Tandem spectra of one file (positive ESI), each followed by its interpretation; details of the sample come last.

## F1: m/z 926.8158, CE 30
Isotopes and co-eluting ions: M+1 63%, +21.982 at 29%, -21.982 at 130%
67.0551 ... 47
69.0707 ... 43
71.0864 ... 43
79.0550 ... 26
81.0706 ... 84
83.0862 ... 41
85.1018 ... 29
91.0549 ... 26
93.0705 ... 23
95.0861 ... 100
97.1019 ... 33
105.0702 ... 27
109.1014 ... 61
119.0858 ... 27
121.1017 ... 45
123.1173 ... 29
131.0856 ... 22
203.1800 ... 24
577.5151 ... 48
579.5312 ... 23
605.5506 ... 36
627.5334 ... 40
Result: Composition C57H109NNaO6+; not identified further. This ion alone may not settle the call. Estimated probability 0.94. Eluted at 3.7 min.
Fragment ions: 67.0551: C5H7+; 69.0707: C5H9+; 71.0864: C5H11+; 79.0550: C6H7+; 81.0706: C6H9+; 83.0862: C6H11+; 85.1018: C6H13+; 91.0549: C7H7+; 93.0705: C7H9+; 95.0861: C7H11+; 97.1019: C7H13+; 105.0702: C8H9+; 109.1014: C8H13+; 119.0858: C9H11+; 121.1017: C9H13+; 123.1173: C9H15+; 131.0856: C10H11+; 203.1800: C15H23+; 627.5334: C39H72NaO4+

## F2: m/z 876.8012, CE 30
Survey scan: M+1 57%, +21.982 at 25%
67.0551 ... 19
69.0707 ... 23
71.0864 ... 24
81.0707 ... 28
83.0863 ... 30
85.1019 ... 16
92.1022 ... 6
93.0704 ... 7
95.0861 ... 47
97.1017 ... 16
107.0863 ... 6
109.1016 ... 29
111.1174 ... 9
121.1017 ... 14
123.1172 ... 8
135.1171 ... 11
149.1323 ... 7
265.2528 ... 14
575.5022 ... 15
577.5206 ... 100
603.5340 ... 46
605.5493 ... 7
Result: Lipid: TG 52:2 (C55H102O6, [M+NH4]+). Eluted at 3.7 min.
Fragment ions: 67.0551: C5H7+; 69.0707: C5H9+; 71.0864: C5H11+; 81.0707: C6H9+; 83.0863: C6H11+; 85.1019: C6H13+; 93.0704: C7H9+; 95.0861: C7H11+; 97.1017: C7H13+; 107.0863: C8H11+; 109.1016: C8H13+; 111.1174: C8H15+; 121.1017: C9H13+; 123.1172: C9H15+; 135.1171: C10H15+; 149.1323: C11H17+; 265.2528: C18H33O+; 577.5206: C37H69O4+

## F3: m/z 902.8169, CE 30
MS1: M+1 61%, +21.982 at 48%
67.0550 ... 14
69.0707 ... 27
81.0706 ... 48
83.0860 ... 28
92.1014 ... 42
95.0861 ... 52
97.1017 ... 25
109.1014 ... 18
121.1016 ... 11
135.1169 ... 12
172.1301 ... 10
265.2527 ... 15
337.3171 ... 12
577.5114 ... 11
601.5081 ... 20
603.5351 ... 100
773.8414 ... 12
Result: Composition C57H108NO6+; not identified further. Estimated probability 1.00. Eluted at 3.8 min.
Fragment ions: 67.0550: C5H7+; 69.0707: C5H9+; 81.0706: C6H9+; 83.0860: C6H11+; 95.0861: C7H11+; 97.1017: C7H13+; 109.1014: C8H13+; 121.1016: C9H13+; 135.1169: C10H15+; 265.2527: C18H33O+; 577.5114: C36H67NO4+•; 601.5081: C38H67NO4+•; 603.5351: C39H71O4+

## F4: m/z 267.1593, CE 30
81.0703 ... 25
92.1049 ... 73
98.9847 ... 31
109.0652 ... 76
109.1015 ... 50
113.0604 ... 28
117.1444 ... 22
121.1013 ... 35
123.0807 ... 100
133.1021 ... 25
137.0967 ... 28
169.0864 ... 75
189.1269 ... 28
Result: Composition C15H23O4+; not identified further. Estimated probability 1.00. Eluted at 3.8 min.
Fragment ions: 81.0703: C6H9+; 109.0652: C7H9O+; 109.1015: C8H13+; 113.0604: C6H9O2+; 121.1013: C9H13+; 123.0807: C8H11O+; 133.1021: C10H13+; 137.0967: C9H13O+; 169.0864: C9H13O3+

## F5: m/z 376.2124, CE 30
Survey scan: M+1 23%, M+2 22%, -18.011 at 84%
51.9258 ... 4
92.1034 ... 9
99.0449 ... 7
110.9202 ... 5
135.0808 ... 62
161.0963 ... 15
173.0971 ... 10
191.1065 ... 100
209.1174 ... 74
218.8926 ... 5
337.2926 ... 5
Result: Level 2: Bisphenol A (2,3-dihydroxypropyl) glycidyl ether | C21H26O5 | [M+NH4]+ | CC(C)(c1ccc(OCC(O)CO)cc1)c1ccc(OCC2CO2)cc1. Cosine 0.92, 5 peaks. Eluted at 3.8 min.
Fragment ions: 135.0808: C9H11O+; 161.0963: C11H13O+; 173.0971: C12H13O+; 209.1174: C12H17O3+ from *C(C)(C)c1ccc(OCC(O)CO)cc1

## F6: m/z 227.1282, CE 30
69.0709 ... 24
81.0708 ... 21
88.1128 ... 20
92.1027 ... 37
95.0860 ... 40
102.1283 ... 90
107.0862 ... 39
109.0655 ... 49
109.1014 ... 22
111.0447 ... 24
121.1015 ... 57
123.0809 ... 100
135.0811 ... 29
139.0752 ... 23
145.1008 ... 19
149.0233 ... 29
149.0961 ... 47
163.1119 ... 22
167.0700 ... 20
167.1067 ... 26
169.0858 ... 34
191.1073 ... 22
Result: Likely formula C12H18O4 ([M+H]+, ion C12H19O4+). Estimated probability 0.93. Eluted at 3.9 min.
Fragment ions: 69.0709: C5H9+; 81.0708: C6H9+; 95.0860: C7H11+; 107.0862: C8H11+; 109.0655: C7H9O+; 109.1014: C8H13+; 111.0447: C6H7O2+; 121.1015: C9H13+; 123.0809: C8H11O+; 135.0811: C9H11O+; 139.0752: C8H11O2+; 149.0961: C10H13O+; 163.1119: C11H15O+; 167.1067: C10H15O2+; 191.1073: C12H15O2+

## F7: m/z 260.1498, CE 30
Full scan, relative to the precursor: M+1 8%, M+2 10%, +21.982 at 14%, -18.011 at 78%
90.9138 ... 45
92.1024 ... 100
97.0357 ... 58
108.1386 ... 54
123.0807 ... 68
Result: No confident match or formula. Eluted at 4.0 min.

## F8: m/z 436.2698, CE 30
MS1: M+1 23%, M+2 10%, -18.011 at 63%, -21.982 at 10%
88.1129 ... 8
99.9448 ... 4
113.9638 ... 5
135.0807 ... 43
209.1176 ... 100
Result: Likely formula C24H34O6 ([M+NH4]+, ion C24H38NO6+). Class: Benzene and substituted derivatives. Estimated probability 0.96. Eluted at 4.0 min.
Fragment ions: 135.0807: C9H11O+; 209.1176: C12H17O3+
Structure candidates for C24H34O6 [M+NH4]+, most likely first: CC(C)OCC(O)COc1ccc(C(C)(C)c2ccc(OCC(O)CO)cc2)cc1, p=0.46; other, p=0.54

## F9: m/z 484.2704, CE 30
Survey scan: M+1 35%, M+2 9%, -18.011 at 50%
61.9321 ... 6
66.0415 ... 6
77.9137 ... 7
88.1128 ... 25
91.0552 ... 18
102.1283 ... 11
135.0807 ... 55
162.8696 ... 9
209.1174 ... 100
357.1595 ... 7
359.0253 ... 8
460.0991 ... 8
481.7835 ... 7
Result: Composition C28H38NO6+; not identified further. Class: Benzene and substituted derivatives. Estimated probability 0.99. Eluted at 4.0 min.
Fragment ions: 91.0552: C7H7+; 135.0807: C9H11O+; 209.1174: C12H17O3+

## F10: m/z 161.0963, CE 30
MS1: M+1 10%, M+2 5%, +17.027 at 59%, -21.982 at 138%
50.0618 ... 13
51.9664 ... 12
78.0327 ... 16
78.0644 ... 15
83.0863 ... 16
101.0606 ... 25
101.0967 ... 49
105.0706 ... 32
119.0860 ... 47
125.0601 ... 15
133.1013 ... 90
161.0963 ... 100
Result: Composition C11H13O+; not identified further. Estimated probability 1.00. Eluted at 4.1 min.
Fragment ions: 105.0706: C8H9+; 119.0860: C9H11+; 133.1013: C10H13+; 161.0963: precursor

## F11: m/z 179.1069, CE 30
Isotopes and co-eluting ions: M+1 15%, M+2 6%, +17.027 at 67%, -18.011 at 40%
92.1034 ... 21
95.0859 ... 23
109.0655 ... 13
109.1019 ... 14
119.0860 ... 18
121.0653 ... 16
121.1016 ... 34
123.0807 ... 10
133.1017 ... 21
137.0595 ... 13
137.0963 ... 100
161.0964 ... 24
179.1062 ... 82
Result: No confident match or formula. Eluted at 4.2 min.

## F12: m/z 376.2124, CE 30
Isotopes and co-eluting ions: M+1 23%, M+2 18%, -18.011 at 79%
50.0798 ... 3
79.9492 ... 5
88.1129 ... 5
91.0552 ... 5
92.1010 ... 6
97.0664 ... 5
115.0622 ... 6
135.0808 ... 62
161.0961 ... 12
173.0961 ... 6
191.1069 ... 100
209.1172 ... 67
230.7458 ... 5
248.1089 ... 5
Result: Composition C21H30NO5+; not identified further. This ion alone may not settle the call. Estimated probability 0.98. Eluted at 4.3 min.
Fragment ions: 88.1129: C5H14N+; 91.0552: C7H7+; 135.0808: C9H11O+; 161.0961: C11H13O+; 191.1069: C12H15O2+

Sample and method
Sample origin: Homo sapiens
Acquired on: Thermo Q Exactive Orbitrap
Method: positive ion mode, C18 reversed phase
Extract: methanol
Material: melanoma cells
Strain: A375
Sample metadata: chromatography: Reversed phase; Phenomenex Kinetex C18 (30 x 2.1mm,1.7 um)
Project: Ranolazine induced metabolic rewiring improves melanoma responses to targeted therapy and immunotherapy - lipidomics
